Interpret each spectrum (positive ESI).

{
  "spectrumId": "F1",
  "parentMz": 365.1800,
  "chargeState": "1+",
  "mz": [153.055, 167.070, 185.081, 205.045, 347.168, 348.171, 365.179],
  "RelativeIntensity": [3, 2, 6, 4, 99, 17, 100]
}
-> C16H29O9+; most likely C16H28O9 as [M+H]+. No structure assigned. Another ion of the same compound would help confirm this. Retention time: 1.6 min.
Peaks:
185.081: C9H13O4+
347.168: C16H27O8+
365.179: precursor

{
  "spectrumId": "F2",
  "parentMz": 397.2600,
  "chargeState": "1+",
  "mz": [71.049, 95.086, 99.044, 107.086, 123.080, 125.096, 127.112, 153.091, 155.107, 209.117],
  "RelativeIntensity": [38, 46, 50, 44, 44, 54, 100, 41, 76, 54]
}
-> The ion is C22H37O6+. Another ion of the same compound would help confirm this. Retention time: 3.1 min.
Peaks:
71.049: C4H7O+
95.086: C7H11+
99.044: C5H7O2+
107.086: C8H11+
127.112: C8H15O+
153.091: C9H13O2+
155.107: C9H15O2+
209.117: C12H17O3+

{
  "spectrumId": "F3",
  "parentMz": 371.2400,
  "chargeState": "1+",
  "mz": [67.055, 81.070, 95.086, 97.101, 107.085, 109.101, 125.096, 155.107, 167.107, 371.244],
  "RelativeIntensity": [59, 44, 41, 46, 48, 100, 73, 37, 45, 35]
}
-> The ion is C20H35O6+. Another ion of the same compound would help confirm this. Retention time: 3.2 min.
Peaks:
67.055: C5H7+
81.070: C6H9+
95.086: C7H11+
97.101: C7H13+
107.085: C8H11+
109.101: C8H13+
155.107: C9H15O2+
167.107: C10H15O2+
371.244: precursor

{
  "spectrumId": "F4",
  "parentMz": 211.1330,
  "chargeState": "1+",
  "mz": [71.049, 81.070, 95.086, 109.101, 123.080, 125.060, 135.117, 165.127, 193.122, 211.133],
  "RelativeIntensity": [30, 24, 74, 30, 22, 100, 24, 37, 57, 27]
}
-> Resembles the [M+H-H2O]+ spectrum of 5-(6-Methyl-6-hydroxyheptyl)furan-2(5H)-one (CC(C)(O)CCCCCC1C=CC(=O)O1, m/z 195.1380); the precursor differs by +O. That gives C12H19O3+. The scaffold is a hypothesis. Retention time: 2.1 min.
Peaks:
71.049: C4H7O+
81.070: C6H9+
95.086: C7H11+
109.101: C8H13+
125.060: C7H9O2+
135.117: C10H15+
165.127: C11H17O+
193.122: C12H17O2+
211.133: precursor

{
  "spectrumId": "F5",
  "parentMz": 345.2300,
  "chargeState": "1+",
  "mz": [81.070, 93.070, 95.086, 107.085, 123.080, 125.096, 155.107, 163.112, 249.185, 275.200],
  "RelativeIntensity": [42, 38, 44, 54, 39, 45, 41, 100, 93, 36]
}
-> The ion is C18H33O6+. Another ion of the same compound would help confirm this. Retention time: 2.9 min.
Peaks:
81.070: C6H9+
93.070: C7H9+
95.086: C7H11+
107.085: C8H11+
155.107: C9H15O2+
163.112: C11H15O+
249.185: C16H25O2+

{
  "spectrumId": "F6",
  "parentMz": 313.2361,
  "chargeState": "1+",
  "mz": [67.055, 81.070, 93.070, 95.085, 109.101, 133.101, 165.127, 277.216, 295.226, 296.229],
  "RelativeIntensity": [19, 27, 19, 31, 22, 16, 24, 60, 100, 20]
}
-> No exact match. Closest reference: FA 18:1;O2 ([M+H-H2O]+ 297.2424), shifted by +15.9949 (+O). Ion formula C18H33O4+. The scaffold is a hypothesis. Retention time: 3.7 min.
Peaks:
67.055: C5H7+
81.070: C6H9+
93.070: C7H9+
95.085: C7H11+
109.101: C8H13+
133.101: C10H13+
165.127: C11H17O+
277.216: C18H29O2+
295.226: C18H31O3+

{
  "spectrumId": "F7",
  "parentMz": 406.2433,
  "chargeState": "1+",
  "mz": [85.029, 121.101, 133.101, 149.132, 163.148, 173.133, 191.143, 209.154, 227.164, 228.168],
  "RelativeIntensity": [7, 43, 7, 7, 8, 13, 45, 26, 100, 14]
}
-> C19H36NO8+; most likely C19H32O8 as [M+NH4]+. No structure assigned. Retention time: 2.1 min.
Peaks:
85.029: C4H5O2+
133.101: C10H13+
149.132: C11H17+
163.148: C12H19+
173.133: C13H17+
191.143: C13H19O+
209.154: C13H21O2+
227.164: C13H23O3+

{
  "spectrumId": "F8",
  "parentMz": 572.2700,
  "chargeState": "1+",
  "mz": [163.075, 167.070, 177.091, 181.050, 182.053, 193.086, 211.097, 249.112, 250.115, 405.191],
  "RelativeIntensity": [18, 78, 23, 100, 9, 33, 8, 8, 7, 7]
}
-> C27H42NO12+; most likely C27H38O12 as [M+NH4]+. No structure assigned. Retention time: 2.2 min.
Peaks:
163.075: C10H11O2+
167.070: C9H11O3+
177.091: C11H13O2+
181.050: C9H9O4+
193.086: C11H13O3+
211.097: C11H15O4+
249.112: C14H17O4+
405.191: C22H29O7+

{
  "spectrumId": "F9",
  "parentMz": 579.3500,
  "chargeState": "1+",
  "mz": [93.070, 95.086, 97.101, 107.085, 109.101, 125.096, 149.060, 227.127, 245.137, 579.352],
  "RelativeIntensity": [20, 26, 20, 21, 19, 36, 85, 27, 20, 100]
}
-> The ion is C30H52NaO9+. Another ion of the same compound would help confirm this. Retention time: 4.1 min.
Peaks:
93.070: C7H9+
95.086: C7H11+
97.101: C7H13+
107.085: C8H11+
109.101: C8H13+
149.060: C9H9O2+
227.127: C12H19O4+
579.352: precursor

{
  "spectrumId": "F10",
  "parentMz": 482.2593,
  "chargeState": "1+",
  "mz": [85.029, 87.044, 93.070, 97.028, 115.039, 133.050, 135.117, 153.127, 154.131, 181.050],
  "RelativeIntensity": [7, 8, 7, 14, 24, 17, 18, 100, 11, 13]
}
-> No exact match. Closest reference: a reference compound, CC(O)C=CC1C(C)CC(OC2OC(COC3OCC(O)(CO)C3O)C(O)C(O)C2O)CC1(C)C ([M+NH4]+ 524.3065), shifted by -42.0470 (-C3H6). Likely C21H36O11, observed as [M+NH4]+. The link is tentative. Retention time: 2.2 min.
Peaks:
85.029: C4H5O2+
87.044: C4H7O2+
93.070: C7H9+
97.028: C5H5O2+
115.039: C5H7O3+
133.050: C5H9O4+
135.117: C10H15+
153.127: C10H17O+

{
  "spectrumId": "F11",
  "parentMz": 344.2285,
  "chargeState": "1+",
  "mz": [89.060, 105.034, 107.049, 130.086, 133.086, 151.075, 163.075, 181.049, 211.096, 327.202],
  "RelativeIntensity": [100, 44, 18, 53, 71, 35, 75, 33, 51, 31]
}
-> The ion is C14H34NO8+. Retention time: 1.8 min.
Peaks:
89.060: C4H9O2+
105.034: C7H5O+
107.049: C7H7O+
133.086: C6H13O3+
151.075: C9H11O2+
163.075: C10H11O2+
327.202: C14H31O8+

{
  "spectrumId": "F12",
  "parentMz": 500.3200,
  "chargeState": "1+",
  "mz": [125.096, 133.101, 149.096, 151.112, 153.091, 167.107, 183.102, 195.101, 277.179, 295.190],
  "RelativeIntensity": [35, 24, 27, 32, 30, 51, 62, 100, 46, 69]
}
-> C26H46NO8+; most likely C26H42O8 as [M+NH4]+. No structure assigned. Retention time: 3.6 min.
Peaks:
133.101: C10H13+
149.096: C10H13O+
151.112: C10H15O+
153.091: C9H13O2+
167.107: C10H15O2+
183.102: C10H15O3+
195.101: C11H15O3+
277.179: C17H25O3+
295.190: C17H27O4+

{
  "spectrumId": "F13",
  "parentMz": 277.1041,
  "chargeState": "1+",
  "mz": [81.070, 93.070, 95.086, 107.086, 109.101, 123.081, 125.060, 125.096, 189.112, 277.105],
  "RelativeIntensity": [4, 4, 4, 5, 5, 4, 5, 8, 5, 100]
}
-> C13H18NaO5+; most likely C13H18O5 as [M+Na]+. No structure assigned. Retention time: 2.6 min.
Peaks:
81.070: C6H9+
93.070: C7H9+
95.086: C7H11+
107.086: C8H11+
109.101: C8H13+
125.060: C7H9O2+
189.112: C9H17O4+
277.105: precursor

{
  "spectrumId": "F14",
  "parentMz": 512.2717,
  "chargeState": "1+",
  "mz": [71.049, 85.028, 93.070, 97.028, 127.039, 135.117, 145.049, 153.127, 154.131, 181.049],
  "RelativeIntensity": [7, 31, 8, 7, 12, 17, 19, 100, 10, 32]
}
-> C22H42NO12+; most likely C22H38O12 as [M+NH4]+. No structure assigned. Retention time: 2.1 min.
Peaks:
71.049: C4H7O+
85.028: C4H5O2+
93.070: C7H9+
97.028: C5H5O2+
127.039: C6H7O3+
135.117: C10H15+
145.049: C6H9O4+
153.127: C10H17O+
181.049: C9H9O4+

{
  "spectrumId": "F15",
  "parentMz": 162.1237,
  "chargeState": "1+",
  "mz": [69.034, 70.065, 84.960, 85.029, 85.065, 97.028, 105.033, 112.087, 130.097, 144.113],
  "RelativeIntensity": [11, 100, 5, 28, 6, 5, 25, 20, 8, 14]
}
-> C6H16N3O2+; most likely C6H15N3O2 as [M+H]+. No structure assigned. Retention time: 0.4 min.
Peaks:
69.034: C4H5O+
70.065: C4H8N+
85.029: C4H5O2+
85.065: C5H9O+
112.087: C5H10N3+
130.097: C5H12N3O+
144.113: C6H14N3O+

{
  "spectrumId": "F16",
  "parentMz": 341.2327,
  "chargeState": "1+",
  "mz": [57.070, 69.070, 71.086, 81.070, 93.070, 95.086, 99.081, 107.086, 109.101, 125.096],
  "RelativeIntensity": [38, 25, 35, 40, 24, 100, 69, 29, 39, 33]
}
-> The ion is C19H33O5+. Retention time: 3.9 min.
Peaks:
57.070: C4H9+
69.070: C5H9+
71.086: C5H11+
81.070: C6H9+
93.070: C7H9+
95.086: C7H11+
99.081: C6H11O+
107.086: C8H11+
109.101: C8H13+

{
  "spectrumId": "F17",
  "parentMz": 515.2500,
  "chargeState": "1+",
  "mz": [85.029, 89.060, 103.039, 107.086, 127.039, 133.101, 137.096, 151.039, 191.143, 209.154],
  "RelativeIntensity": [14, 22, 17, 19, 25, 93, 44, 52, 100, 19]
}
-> C25H39O11+; most likely C25H38O11 as [M+H]+. No structure assigned. Class: Saccharolipids. Retention time: 2.4 min.
Peaks:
85.029: C4H5O2+
89.060: C4H9O2+
103.039: C4H7O3+
107.086: C8H11+
127.039: C6H7O3+
133.101: C10H13+
137.096: C9H13O+
151.039: C8H7O3+
191.143: C13H19O+
209.154: C13H21O2+
Possible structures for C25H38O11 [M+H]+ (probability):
CC1=CC(=O)CC(C)(C)C1C=CC(C)OC1OC(CO)C(O)C(OC(=O)CC(C)(O)CC(=O)O)C1O (in silico), p=0.08
CC1=CC(=O)CC(C)(C)C1C=CC(C)OC1OC(COC(=O)CC(C)(O)CC(=O)O)C(O)C(O)C1O (in silico), p=0.07
none of these, p=0.85

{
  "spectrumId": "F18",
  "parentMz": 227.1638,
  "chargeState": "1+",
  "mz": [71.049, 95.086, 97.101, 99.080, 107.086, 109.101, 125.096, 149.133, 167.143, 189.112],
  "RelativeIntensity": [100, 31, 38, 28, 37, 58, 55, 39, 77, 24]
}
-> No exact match. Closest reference: Jasmonic acid, CCC=CCC1C(=O)CCC1CC(=O)O ([M+H]+ 211.1329), shifted by +16.0313 (+CH4). So [M+H]+ of C13H22O3. The formula is firmer than the structure. Retention time: 3.0 min.
Peaks:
71.049: C4H7O+
95.086: C7H11+
97.101: C7H13+
99.080: C6H11O+
107.086: C8H11+
109.101: C8H13+
149.133: C11H17+
167.143: C11H19O+

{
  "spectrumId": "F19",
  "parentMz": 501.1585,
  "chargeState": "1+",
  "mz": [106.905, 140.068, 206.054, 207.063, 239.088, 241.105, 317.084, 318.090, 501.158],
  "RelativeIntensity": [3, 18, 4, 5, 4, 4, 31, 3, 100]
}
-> C20H30NaO13+; most likely C20H30O13 as [M+Na]+. No structure assigned. Class: Organooxygen compounds. Retention time: 0.6 min.
Peaks:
206.054: C9H11NaO4+•
207.063: C9H12NaO4+
239.088: C10H16NaO5+
317.084: C11H18NaO9+
501.158: precursor

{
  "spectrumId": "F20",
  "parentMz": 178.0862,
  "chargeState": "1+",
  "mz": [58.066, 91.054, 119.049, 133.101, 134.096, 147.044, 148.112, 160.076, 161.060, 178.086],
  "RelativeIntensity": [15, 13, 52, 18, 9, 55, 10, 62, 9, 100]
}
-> The ion is C10H12NO2+. Retention time: 1.6 min.
Peaks:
58.066: C3H8N+
91.054: C7H7+
119.049: C8H7O+
134.096: C9H12N+
147.044: C9H7O2+
160.076: C10H10NO+
161.060: C10H9O2+
178.086: precursor

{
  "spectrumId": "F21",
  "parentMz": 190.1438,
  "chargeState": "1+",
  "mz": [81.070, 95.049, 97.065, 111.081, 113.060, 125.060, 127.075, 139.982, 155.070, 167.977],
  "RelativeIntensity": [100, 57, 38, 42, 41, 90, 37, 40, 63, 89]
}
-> C9H20NO3+; most likely C9H16O3 as [M+NH4]+. No structure assigned. Retention time: 0.6 min.
Peaks:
81.070: C6H9+
95.049: C6H7O+
97.065: C6H9O+
111.081: C7H11O+
113.060: C6H9O2+
127.075: C7H11O2+

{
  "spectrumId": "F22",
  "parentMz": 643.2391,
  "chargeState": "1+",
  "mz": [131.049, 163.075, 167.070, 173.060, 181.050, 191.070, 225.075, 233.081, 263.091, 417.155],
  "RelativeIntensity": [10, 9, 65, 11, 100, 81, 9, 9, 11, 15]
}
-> C33H39O13+; most likely C33H38O13 as [M+H]+. No structure assigned. Class: Furanoid lignans. Retention time: 2.9 min.
Peaks:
131.049: C9H7O+
163.075: C10H11O2+
167.070: C9H11O3+
173.060: C11H9O2+
181.050: C9H9O4+
191.070: C11H11O3+
225.075: C11H13O5+
233.081: C13H13O4+
263.091: C14H15O5+
417.155: C22H25O8+

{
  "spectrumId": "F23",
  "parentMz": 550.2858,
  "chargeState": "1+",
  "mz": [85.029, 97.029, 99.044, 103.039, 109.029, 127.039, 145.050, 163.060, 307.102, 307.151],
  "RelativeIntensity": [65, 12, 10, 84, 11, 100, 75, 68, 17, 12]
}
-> C25H44NO12+; most likely C25H40O12 as [M+NH4]+. No structure assigned. Retention time: 2.4 min.
Peaks:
85.029: C4H5O2+
97.029: C5H5O2+
99.044: C5H7O2+
103.039: C4H7O3+
109.029: C6H5O2+
127.039: C6H7O3+
145.050: C6H9O4+
163.060: C6H11O5+
307.102: C12H19O9+

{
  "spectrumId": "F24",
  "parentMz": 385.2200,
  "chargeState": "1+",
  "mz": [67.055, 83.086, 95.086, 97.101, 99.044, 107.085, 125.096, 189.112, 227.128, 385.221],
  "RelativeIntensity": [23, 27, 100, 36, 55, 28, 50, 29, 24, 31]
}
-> The ion is C20H33O7+. Another ion of the same compound would help confirm this. Retention time: 3.1 min.
Peaks:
67.055: C5H7+
83.086: C6H11+
95.086: C7H11+
97.101: C7H13+
99.044: C5H7O2+
107.085: C8H11+
189.112: C9H17O4+
227.128: C12H19O4+
385.221: precursor

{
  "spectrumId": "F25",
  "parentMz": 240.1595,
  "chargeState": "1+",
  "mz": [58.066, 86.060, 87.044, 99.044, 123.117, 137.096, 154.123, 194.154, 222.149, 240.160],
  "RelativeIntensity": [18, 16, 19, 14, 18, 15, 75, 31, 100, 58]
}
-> C13H22NO3+; most likely C13H21NO3 as [M+H]+. No structure assigned. Retention time: 2.5 min.
Peaks:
58.066: C3H8N+
86.060: C4H8NO+
87.044: C4H7O2+
99.044: C5H7O2+
123.117: C9H15+
137.096: C9H13O+
154.123: C9H16NO+
194.154: C12H20NO+
222.149: C13H20NO2+
240.160: precursor

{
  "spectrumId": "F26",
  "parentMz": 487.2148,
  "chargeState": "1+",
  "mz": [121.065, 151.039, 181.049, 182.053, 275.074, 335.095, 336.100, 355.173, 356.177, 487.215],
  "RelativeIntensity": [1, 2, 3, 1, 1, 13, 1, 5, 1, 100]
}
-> C21H36NaO11+; most likely C21H36O11 as [M+Na]+. No structure assigned. Retention time: 2.1 min.
Peaks:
121.065: C8H9O+
151.039: C8H7O3+
181.049: C9H9O4+
275.074: C9H16NaO8+
335.095: C11H20NaO10+
355.173: C16H28NaO7+
487.215: precursor

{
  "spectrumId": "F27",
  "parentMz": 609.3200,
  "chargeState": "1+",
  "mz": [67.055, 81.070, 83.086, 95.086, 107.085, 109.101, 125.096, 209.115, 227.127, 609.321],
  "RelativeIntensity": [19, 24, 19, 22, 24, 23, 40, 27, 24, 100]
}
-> C30H50NaO11+; most likely C30H50O11 as [M+Na]+. No structure assigned. Class: Glycerolipids. Another ion of the same compound would help confirm this. Retention time: 3.8 min.
Peaks:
67.055: C5H7+
81.070: C6H9+
83.086: C6H11+
95.086: C7H11+
107.085: C8H11+
109.101: C8H13+
209.115: C10H18NaO3+
609.321: precursor

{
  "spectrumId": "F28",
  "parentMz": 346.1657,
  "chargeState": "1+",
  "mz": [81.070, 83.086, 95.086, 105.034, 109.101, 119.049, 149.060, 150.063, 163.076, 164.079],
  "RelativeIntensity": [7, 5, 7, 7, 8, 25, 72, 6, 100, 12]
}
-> C19H24NO5+; most likely C19H20O5 as [M+NH4]+. No structure assigned. Class: Benzene and substituted derivatives. Retention time: 4.1 min.
Peaks:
81.070: C6H9+
83.086: C6H11+
95.086: C7H11+
105.034: C7H5O+
109.101: C8H13+
119.049: C8H7O+
149.060: C9H9O2+
163.076: C10H11O2+
Possible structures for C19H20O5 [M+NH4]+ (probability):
2-(2-benzoyloxyethoxy)ethyl 4-methylbenzoate, Cc1ccc(C(=O)OCCOCCOC(=O)c2ccccc2)cc1, p=0.39
Cc1cccc(C(=O)OCCOCCOC(=O)c2ccccc2)c1 (in silico), p=0.04
none of these, p=0.57

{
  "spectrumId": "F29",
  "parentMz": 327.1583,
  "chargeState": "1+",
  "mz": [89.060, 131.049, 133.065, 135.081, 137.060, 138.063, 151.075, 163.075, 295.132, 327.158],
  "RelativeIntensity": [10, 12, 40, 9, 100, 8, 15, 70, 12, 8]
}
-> The ion is C20H23O4+. Retention time: 2.2 min.
Peaks:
131.049: C9H7O+
133.065: C9H9O+
135.081: C9H11O+
137.060: C8H9O2+
151.075: C9H11O2+
163.075: C10H11O2+
295.132: C19H19O3+
327.158: precursor

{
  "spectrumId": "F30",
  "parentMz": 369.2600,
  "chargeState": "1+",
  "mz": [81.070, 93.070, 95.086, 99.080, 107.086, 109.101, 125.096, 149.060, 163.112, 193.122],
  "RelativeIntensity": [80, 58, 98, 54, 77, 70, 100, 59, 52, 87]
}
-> The ion is C21H37O5+. Retention time: 3.6 min.
Peaks:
81.070: C6H9+
93.070: C7H9+
95.086: C7H11+
99.080: C6H11O+
107.086: C8H11+
109.101: C8H13+
149.060: C9H9O2+
163.112: C11H15O+
193.122: C12H17O2+

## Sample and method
Source: Homo sapiens
Mass spectrometer: Q Exactive
Material: arm skin swab
Method: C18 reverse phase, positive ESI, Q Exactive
Extract: ethanol-water (9:1)
Time: day 6
